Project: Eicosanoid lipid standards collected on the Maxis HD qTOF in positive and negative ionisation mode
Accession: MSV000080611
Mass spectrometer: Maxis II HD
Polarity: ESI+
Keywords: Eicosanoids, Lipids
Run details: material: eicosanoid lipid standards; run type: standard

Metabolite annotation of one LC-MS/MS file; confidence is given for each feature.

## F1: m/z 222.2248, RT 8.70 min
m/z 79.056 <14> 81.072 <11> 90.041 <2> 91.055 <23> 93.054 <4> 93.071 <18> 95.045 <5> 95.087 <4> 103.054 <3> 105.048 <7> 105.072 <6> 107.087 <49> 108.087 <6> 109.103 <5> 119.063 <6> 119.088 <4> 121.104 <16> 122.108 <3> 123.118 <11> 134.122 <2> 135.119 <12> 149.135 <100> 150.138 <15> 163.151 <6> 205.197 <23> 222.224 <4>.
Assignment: Ion formula C15H28N+; adduct and structure open. Confidence 0.99.
Fragment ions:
  m/z 79.056 C6H7+ (loss of C9H21N)
  m/z 91.055 C7H7+ (loss of C8H21N)
  m/z 93.071 C7H9+ (loss of C8H19N)
  m/z 95.087 C7H11+ (loss of C8H17N)
  m/z 105.072 C8H9+ (loss of C7H19N)
  m/z 107.087 C8H11+ (loss of C7H17N)
  m/z 109.103 C8H13+ (loss of C7H15N)
  m/z 119.088 C9H11+ (loss of C6H17N)
  m/z 121.104 C9H13+ (loss of C6H15N)
  m/z 123.118 C9H15+ (loss of C6H13N)
  m/z 135.119 C10H15+ (loss of C5H13N)
  m/z 149.135 C11H17+ (loss of C4H11N)
  m/z 205.197 C15H25+ (loss of NH3)
  m/z 222.224 C15H28N+ (precursor)

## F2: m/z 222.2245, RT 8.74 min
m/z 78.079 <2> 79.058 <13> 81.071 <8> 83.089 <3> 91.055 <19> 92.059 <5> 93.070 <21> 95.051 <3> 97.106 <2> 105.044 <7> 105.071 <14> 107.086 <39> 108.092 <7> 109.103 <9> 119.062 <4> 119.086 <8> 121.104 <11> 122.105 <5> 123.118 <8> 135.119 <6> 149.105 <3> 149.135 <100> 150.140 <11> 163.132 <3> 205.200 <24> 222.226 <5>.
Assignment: Ion formula C15H28N+; adduct and structure open. Confidence 0.99.
Fragment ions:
  m/z 81.071 C6H9+ (loss of C9H19N)
  m/z 91.055 C7H7+ (loss of C8H21N)
  m/z 93.070 C7H9+ (loss of C8H19N)
  m/z 105.071 C8H9+ (loss of C7H19N)
  m/z 107.086 C8H11+ (loss of C7H17N)
  m/z 109.103 C8H13+ (loss of C7H15N)
  m/z 119.086 C9H11+ (loss of C6H17N)
  m/z 123.118 C9H15+ (loss of C6H13N)
  m/z 135.119 C10H15+ (loss of C5H13N)
  m/z 149.135 C11H17+ (loss of C4H11N)

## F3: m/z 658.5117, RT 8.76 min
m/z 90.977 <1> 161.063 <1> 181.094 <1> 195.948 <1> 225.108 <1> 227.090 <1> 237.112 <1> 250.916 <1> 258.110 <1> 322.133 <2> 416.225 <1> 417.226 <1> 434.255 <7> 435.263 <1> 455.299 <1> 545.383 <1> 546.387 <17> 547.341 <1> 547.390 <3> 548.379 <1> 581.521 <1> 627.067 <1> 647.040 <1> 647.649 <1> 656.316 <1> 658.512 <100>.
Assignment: Not annotated.

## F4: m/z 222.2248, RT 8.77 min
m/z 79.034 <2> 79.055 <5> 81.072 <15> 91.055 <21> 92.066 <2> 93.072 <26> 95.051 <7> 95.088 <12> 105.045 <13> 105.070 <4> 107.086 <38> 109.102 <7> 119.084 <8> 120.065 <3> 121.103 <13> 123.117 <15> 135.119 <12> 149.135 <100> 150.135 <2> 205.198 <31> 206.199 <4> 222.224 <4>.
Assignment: Ion formula C15H28N+; adduct and structure open. Confidence 0.99.
Fragment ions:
  m/z 79.055 C6H7+ (loss of C9H21N)
  m/z 81.072 C6H9+ (loss of C9H19N)
  m/z 91.055 C7H7+ (loss of C8H21N)
  m/z 93.072 C7H9+ (loss of C8H19N)
  m/z 95.088 C7H11+ (loss of C8H17N)
  m/z 107.086 C8H11+ (loss of C7H17N)
  m/z 109.102 C8H13+ (loss of C7H15N)
  m/z 121.103 C9H13+ (loss of C6H15N)
  m/z 123.117 C9H15+ (loss of C6H13N)
  m/z 149.135 C11H17+ (loss of C4H11N)
  m/z 205.198 C15H25+ (loss of NH3)
  m/z 222.224 C15H28N+ (precursor)

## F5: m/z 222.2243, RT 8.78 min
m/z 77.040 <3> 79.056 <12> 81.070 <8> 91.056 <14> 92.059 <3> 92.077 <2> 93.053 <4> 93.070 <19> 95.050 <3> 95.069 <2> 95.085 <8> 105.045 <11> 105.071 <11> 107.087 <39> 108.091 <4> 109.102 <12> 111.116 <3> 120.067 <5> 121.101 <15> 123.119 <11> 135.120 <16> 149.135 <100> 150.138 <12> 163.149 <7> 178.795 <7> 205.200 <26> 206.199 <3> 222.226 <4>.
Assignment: Ion formula C15H28N+; adduct and structure open. Confidence 0.99.
Fragment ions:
  m/z 79.056 C6H7+ (loss of C9H21N)
  m/z 81.070 C6H9+ (loss of C9H19N)
  m/z 91.056 C7H7+ (loss of C8H21N)
  m/z 93.070 C7H9+ (loss of C8H19N)
  m/z 95.085 C7H11+ (loss of C8H17N)
  m/z 105.071 C8H9+ (loss of C7H19N)
  m/z 107.087 C8H11+ (loss of C7H17N)
  m/z 109.102 C8H13+ (loss of C7H15N)
  m/z 121.101 C9H13+ (loss of C6H15N)
  m/z 123.119 C9H15+ (loss of C6H13N)
  m/z 149.135 C11H17+ (loss of C4H11N)
  m/z 163.149 C12H19+ (loss of C3H9N)

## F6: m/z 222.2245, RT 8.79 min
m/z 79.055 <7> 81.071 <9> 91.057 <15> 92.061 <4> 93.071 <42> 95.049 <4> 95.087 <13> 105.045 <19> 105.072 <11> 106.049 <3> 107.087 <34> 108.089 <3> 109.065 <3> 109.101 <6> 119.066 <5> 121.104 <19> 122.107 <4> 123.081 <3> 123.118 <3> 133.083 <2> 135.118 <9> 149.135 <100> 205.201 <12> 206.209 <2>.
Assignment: Ion formula C15H28N+; adduct and structure open. Confidence 0.99.
Fragment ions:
  m/z 79.055 C6H7+ (loss of C9H21N)
  m/z 81.071 C6H9+ (loss of C9H19N)
  m/z 93.071 C7H9+ (loss of C8H19N)
  m/z 95.087 C7H11+ (loss of C8H17N)
  m/z 105.072 C8H9+ (loss of C7H19N)
  m/z 107.087 C8H11+ (loss of C7H17N)
  m/z 109.101 C8H13+ (loss of C7H15N)
  m/z 121.104 C9H13+ (loss of C6H15N)
  m/z 135.118 C10H15+ (loss of C5H13N)
  m/z 149.135 C11H17+ (loss of C4H11N)

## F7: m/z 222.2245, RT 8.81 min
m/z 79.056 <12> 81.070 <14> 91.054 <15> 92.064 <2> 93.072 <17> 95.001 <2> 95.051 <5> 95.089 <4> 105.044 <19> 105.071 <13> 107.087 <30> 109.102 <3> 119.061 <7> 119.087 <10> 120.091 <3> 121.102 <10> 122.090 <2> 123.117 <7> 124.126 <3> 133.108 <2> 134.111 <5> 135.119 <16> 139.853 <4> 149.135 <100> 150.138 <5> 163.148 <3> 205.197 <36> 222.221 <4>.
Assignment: Ion formula C15H28N+; adduct and structure open. Confidence 0.99.
Fragment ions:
  m/z 79.056 C6H7+ (loss of C9H21N)
  m/z 81.070 C6H9+ (loss of C9H19N)
  m/z 91.054 C7H7+ (loss of C8H21N)
  m/z 93.072 C7H9+ (loss of C8H19N)
  m/z 105.071 C8H9+ (loss of C7H19N)
  m/z 107.087 C8H11+ (loss of C7H17N)
  m/z 119.087 C9H11+ (loss of C6H17N)
  m/z 121.102 C9H13+ (loss of C6H15N)
  m/z 123.117 C9H15+ (loss of C6H13N)
  m/z 135.119 C10H15+ (loss of C5H13N)
  m/z 149.135 C11H17+ (loss of C4H11N)
  m/z 205.197 C15H25+ (loss of NH3)
  m/z 222.221 C15H28N+ (precursor)

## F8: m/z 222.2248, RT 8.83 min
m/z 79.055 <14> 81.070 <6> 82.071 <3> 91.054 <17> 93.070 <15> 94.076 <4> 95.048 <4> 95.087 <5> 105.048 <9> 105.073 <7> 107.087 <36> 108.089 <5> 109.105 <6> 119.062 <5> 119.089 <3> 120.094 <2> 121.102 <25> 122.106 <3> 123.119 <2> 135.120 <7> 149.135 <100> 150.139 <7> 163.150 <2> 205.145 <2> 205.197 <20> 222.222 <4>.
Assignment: Ion formula C15H28N+; adduct and structure open. Confidence 0.99.
Fragment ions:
  m/z 79.055 C6H7+ (loss of C9H21N)
  m/z 81.070 C6H9+ (loss of C9H19N)
  m/z 91.054 C7H7+ (loss of C8H21N)
  m/z 93.070 C7H9+ (loss of C8H19N)
  m/z 95.087 C7H11+ (loss of C8H17N)
  m/z 107.087 C8H11+ (loss of C7H17N)
  m/z 121.102 C9H13+ (loss of C6H15N)
  m/z 149.135 C11H17+ (loss of C4H11N)
  m/z 205.197 C15H25+ (loss of NH3)
  m/z 222.222 C15H28N+ (precursor)

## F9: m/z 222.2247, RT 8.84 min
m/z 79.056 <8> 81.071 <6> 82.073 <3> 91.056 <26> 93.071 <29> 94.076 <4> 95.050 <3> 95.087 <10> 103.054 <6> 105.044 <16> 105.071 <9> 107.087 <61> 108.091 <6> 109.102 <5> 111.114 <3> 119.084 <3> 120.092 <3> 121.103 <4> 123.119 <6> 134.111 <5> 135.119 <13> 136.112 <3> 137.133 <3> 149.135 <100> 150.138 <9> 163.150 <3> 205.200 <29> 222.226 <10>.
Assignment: Ion formula C15H28N+; adduct and structure open. Confidence 0.99.
Fragment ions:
  m/z 79.056 C6H7+ (loss of C9H21N)
  m/z 81.071 C6H9+ (loss of C9H19N)
  m/z 91.056 C7H7+ (loss of C8H21N)
  m/z 93.071 C7H9+ (loss of C8H19N)
  m/z 95.087 C7H11+ (loss of C8H17N)
  m/z 105.071 C8H9+ (loss of C7H19N)
  m/z 107.087 C8H11+ (loss of C7H17N)
  m/z 109.102 C8H13+ (loss of C7H15N)
  m/z 123.119 C9H15+ (loss of C6H13N)
  m/z 135.119 C10H15+ (loss of C5H13N)
  m/z 149.135 C11H17+ (loss of C4H11N)

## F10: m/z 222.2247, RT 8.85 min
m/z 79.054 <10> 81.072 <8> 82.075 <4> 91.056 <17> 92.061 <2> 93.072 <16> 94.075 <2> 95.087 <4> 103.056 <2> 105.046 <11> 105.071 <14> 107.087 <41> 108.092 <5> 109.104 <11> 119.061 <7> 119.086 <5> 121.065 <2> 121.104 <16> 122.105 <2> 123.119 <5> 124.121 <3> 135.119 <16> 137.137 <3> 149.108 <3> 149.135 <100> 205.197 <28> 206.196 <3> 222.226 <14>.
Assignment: Ion formula C15H28N+; adduct and structure open. Confidence 0.99.
Fragment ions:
  m/z 79.054 C6H7+ (loss of C9H21N)
  m/z 81.072 C6H9+ (loss of C9H19N)
  m/z 91.056 C7H7+ (loss of C8H21N)
  m/z 93.072 C7H9+ (loss of C8H19N)
  m/z 95.087 C7H11+ (loss of C8H17N)
  m/z 105.071 C8H9+ (loss of C7H19N)
  m/z 107.087 C8H11+ (loss of C7H17N)
  m/z 119.086 C9H11+ (loss of C6H17N)
  m/z 123.119 C9H15+ (loss of C6H13N)
  m/z 149.135 C11H17+ (loss of C4H11N)
  m/z 205.197 C15H25+ (loss of NH3)

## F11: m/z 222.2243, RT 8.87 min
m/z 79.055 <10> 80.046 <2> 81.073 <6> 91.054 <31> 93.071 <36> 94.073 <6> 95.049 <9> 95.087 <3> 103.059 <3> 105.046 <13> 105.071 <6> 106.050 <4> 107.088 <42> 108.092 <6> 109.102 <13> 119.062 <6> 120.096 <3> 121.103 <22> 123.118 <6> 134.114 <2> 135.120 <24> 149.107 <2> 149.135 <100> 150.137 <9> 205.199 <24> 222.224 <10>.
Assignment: Ion formula C15H28N+; adduct and structure open. Confidence 0.99.
Fragment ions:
  m/z 79.055 C6H7+ (loss of C9H21N)
  m/z 91.054 C7H7+ (loss of C8H21N)
  m/z 93.071 C7H9+ (loss of C8H19N)
  m/z 105.071 C8H9+ (loss of C7H19N)
  m/z 107.088 C8H11+ (loss of C7H17N)
  m/z 109.102 C8H13+ (loss of C7H15N)
  m/z 121.103 C9H13+ (loss of C6H15N)
  m/z 123.118 C9H15+ (loss of C6H13N)
  m/z 149.135 C11H17+ (loss of C4H11N)
  m/z 222.224 C15H28N+ (precursor)

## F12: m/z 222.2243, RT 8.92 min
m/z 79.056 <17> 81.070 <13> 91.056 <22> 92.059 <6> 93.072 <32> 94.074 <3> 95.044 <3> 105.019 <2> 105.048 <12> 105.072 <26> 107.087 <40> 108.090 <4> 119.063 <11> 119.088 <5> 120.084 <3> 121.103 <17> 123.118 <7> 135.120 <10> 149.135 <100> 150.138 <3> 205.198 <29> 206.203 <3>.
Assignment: Ion formula C15H28N+; adduct and structure open. Confidence 0.99.
Fragment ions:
  m/z 79.056 C6H7+ (loss of C9H21N)
  m/z 81.070 C6H9+ (loss of C9H19N)
  m/z 91.056 C7H7+ (loss of C8H21N)
  m/z 93.072 C7H9+ (loss of C8H19N)
  m/z 107.087 C8H11+ (loss of C7H17N)
  m/z 121.103 C9H13+ (loss of C6H15N)
  m/z 123.118 C9H15+ (loss of C6H13N)
  m/z 149.135 C11H17+ (loss of C4H11N)
  m/z 205.198 C15H25+ (loss of NH3)

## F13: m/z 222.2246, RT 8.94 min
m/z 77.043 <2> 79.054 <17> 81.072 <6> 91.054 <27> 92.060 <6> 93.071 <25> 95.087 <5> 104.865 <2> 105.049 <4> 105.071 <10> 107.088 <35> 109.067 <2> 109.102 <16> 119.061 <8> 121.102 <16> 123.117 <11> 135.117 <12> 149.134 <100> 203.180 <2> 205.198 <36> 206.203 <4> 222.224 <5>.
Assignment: Ion formula C15H28N+; adduct and structure open. Confidence 0.99.
Fragment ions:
  m/z 79.054 C6H7+ (loss of C9H21N)
  m/z 81.072 C6H9+ (loss of C9H19N)
  m/z 91.054 C7H7+ (loss of C8H21N)
  m/z 93.071 C7H9+ (loss of C8H19N)
  m/z 95.087 C7H11+ (loss of C8H17N)
  m/z 105.071 C8H9+ (loss of C7H19N)
  m/z 107.088 C8H11+ (loss of C7H17N)
  m/z 109.102 C8H13+ (loss of C7H15N)
  m/z 121.102 C9H13+ (loss of C6H15N)
  m/z 123.117 C9H15+ (loss of C6H13N)
  m/z 135.117 C10H15+ (loss of C5H13N)
  m/z 149.134 C11H17+ (loss of C4H11N)
  m/z 205.198 C15H25+ (loss of NH3)
  m/z 222.224 C15H28N+ (precursor)

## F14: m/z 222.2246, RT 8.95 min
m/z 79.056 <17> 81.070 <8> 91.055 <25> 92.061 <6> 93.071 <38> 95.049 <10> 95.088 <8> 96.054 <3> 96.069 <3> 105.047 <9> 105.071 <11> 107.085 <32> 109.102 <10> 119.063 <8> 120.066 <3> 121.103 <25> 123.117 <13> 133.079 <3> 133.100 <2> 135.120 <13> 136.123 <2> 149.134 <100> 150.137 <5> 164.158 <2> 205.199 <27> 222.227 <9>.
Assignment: Ion formula C15H28N+; adduct and structure open. Confidence 0.99.
Fragment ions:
  m/z 79.056 C6H7+ (loss of C9H21N)
  m/z 81.070 C6H9+ (loss of C9H19N)
  m/z 91.055 C7H7+ (loss of C8H21N)
  m/z 93.071 C7H9+ (loss of C8H19N)
  m/z 95.088 C7H11+ (loss of C8H17N)
  m/z 105.071 C8H9+ (loss of C7H19N)
  m/z 107.085 C8H11+ (loss of C7H17N)
  m/z 109.102 C8H13+ (loss of C7H15N)
  m/z 121.103 C9H13+ (loss of C6H15N)
  m/z 123.117 C9H15+ (loss of C6H13N)
  m/z 149.134 C11H17+ (loss of C4H11N)

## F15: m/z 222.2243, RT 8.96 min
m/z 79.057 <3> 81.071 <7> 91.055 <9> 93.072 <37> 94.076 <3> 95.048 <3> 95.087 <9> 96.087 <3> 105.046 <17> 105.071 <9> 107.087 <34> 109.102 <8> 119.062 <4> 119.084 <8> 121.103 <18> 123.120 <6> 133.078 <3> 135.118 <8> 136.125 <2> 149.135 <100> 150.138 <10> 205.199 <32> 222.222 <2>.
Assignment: Ion formula C15H28N+; adduct and structure open. Confidence 0.99.
Fragment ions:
  m/z 81.071 C6H9+ (loss of C9H19N)
  m/z 91.055 C7H7+ (loss of C8H21N)
  m/z 93.072 C7H9+ (loss of C8H19N)
  m/z 95.087 C7H11+ (loss of C8H17N)
  m/z 105.071 C8H9+ (loss of C7H19N)
  m/z 107.087 C8H11+ (loss of C7H17N)
  m/z 109.102 C8H13+ (loss of C7H15N)
  m/z 121.103 C9H13+ (loss of C6H15N)
  m/z 135.118 C10H15+ (loss of C5H13N)
  m/z 149.135 C11H17+ (loss of C4H11N)
  m/z 222.222 C15H28N+ (precursor)

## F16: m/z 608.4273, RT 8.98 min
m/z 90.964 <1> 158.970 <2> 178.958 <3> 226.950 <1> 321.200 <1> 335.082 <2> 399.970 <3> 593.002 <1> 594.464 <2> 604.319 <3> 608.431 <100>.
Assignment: No confident match or formula.

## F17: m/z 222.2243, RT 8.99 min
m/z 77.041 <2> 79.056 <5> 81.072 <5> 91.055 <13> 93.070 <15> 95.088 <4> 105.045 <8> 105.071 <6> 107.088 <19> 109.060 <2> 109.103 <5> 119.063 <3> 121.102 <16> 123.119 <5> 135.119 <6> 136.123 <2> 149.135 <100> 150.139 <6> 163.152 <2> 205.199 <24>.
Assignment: Ion formula C15H28N+; adduct and structure open. Confidence 0.99.
Fragment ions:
  m/z 79.056 C6H7+ (loss of C9H21N)
  m/z 91.055 C7H7+ (loss of C8H21N)
  m/z 93.070 C7H9+ (loss of C8H19N)
  m/z 105.071 C8H9+ (loss of C7H19N)
  m/z 107.088 C8H11+ (loss of C7H17N)
  m/z 109.103 C8H13+ (loss of C7H15N)
  m/z 121.102 C9H13+ (loss of C6H15N)
  m/z 123.119 C9H15+ (loss of C6H13N)
  m/z 135.119 C10H15+ (loss of C5H13N)
  m/z 149.135 C11H17+ (loss of C4H11N)

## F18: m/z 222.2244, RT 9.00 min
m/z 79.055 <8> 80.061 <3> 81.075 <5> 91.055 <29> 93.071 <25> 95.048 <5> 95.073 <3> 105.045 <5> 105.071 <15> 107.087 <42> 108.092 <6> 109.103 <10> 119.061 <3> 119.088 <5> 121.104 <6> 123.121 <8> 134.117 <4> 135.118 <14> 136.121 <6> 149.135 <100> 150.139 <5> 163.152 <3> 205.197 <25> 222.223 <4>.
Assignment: Ion formula C15H28N+; adduct and structure open. Confidence 0.99.
Fragment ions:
  m/z 79.055 C6H7+ (loss of C9H21N)
  m/z 91.055 C7H7+ (loss of C8H21N)
  m/z 93.071 C7H9+ (loss of C8H19N)
  m/z 105.071 C8H9+ (loss of C7H19N)
  m/z 107.087 C8H11+ (loss of C7H17N)
  m/z 109.103 C8H13+ (loss of C7H15N)
  m/z 119.088 C9H11+ (loss of C6H17N)
  m/z 135.118 C10H15+ (loss of C5H13N)
  m/z 149.135 C11H17+ (loss of C4H11N)
  m/z 205.197 C15H25+ (loss of NH3)
  m/z 222.223 C15H28N+ (precursor)

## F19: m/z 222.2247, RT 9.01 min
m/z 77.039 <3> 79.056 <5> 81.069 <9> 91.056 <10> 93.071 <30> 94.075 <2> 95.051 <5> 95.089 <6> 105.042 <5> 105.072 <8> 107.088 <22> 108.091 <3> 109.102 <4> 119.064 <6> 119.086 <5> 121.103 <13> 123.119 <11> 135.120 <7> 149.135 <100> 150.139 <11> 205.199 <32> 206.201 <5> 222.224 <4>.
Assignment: Ion formula C15H28N+; adduct and structure open. Confidence 0.99.
Fragment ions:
  m/z 79.056 C6H7+ (loss of C9H21N)
  m/z 81.069 C6H9+ (loss of C9H19N)
  m/z 91.056 C7H7+ (loss of C8H21N)
  m/z 93.071 C7H9+ (loss of C8H19N)
  m/z 107.088 C8H11+ (loss of C7H17N)
  m/z 109.102 C8H13+ (loss of C7H15N)
  m/z 119.086 C9H11+ (loss of C6H17N)
  m/z 121.103 C9H13+ (loss of C6H15N)
  m/z 123.119 C9H15+ (loss of C6H13N)
  m/z 149.135 C11H17+ (loss of C4H11N)
  m/z 222.224 C15H28N+ (precursor)

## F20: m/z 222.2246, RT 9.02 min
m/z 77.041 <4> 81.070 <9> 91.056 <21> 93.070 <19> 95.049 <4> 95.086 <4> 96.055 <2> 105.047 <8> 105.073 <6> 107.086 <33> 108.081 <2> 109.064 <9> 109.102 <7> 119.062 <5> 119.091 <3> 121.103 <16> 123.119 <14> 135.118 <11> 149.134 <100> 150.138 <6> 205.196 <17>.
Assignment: Ion formula C15H28N+; adduct and structure open. Confidence 0.99.
Fragment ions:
  m/z 81.070 C6H9+ (loss of C9H19N)
  m/z 91.056 C7H7+ (loss of C8H21N)
  m/z 93.070 C7H9+ (loss of C8H19N)
  m/z 107.086 C8H11+ (loss of C7H17N)
  m/z 109.102 C8H13+ (loss of C7H15N)
  m/z 121.103 C9H13+ (loss of C6H15N)
  m/z 123.119 C9H15+ (loss of C6H13N)
  m/z 135.118 C10H15+ (loss of C5H13N)
  m/z 149.134 C11H17+ (loss of C4H11N)
  m/z 205.196 C15H25+ (loss of NH3)

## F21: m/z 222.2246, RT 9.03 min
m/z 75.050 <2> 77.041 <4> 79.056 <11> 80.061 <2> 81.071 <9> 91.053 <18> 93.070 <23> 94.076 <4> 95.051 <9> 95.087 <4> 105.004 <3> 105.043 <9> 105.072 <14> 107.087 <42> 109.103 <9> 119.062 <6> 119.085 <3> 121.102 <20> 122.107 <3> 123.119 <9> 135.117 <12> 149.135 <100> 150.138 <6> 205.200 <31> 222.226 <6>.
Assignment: Ion formula C15H28N+; adduct and structure open. Confidence 0.99.
Fragment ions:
  m/z 79.056 C6H7+ (loss of C9H21N)
  m/z 81.071 C6H9+ (loss of C9H19N)
  m/z 91.053 C7H7+ (loss of C8H21N)
  m/z 93.070 C7H9+ (loss of C8H19N)
  m/z 105.072 C8H9+ (loss of C7H19N)
  m/z 107.087 C8H11+ (loss of C7H17N)
  m/z 109.103 C8H13+ (loss of C7H15N)
  m/z 121.102 C9H13+ (loss of C6H15N)
  m/z 123.119 C9H15+ (loss of C6H13N)
  m/z 135.117 C10H15+ (loss of C5H13N)
  m/z 149.135 C11H17+ (loss of C4H11N)

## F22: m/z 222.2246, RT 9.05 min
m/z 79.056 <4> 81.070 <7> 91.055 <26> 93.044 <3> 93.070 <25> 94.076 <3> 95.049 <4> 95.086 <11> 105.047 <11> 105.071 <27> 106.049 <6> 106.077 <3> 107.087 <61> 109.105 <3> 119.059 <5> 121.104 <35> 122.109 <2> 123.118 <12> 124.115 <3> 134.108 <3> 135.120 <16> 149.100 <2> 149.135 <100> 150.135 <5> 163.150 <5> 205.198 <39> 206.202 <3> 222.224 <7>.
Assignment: Ion formula C15H28N+; adduct and structure open. Confidence 0.99.
Fragment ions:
  m/z 81.070 C6H9+ (loss of C9H19N)
  m/z 91.055 C7H7+ (loss of C8H21N)
  m/z 93.070 C7H9+ (loss of C8H19N)
  m/z 95.086 C7H11+ (loss of C8H17N)
  m/z 105.071 C8H9+ (loss of C7H19N)
  m/z 107.087 C8H11+ (loss of C7H17N)
  m/z 123.118 C9H15+ (loss of C6H13N)
  m/z 149.135 C11H17+ (loss of C4H11N)
  m/z 163.150 C12H19+ (loss of C3H9N)
  m/z 205.198 C15H25+ (loss of NH3)
  m/z 222.224 C15H28N+ (precursor)
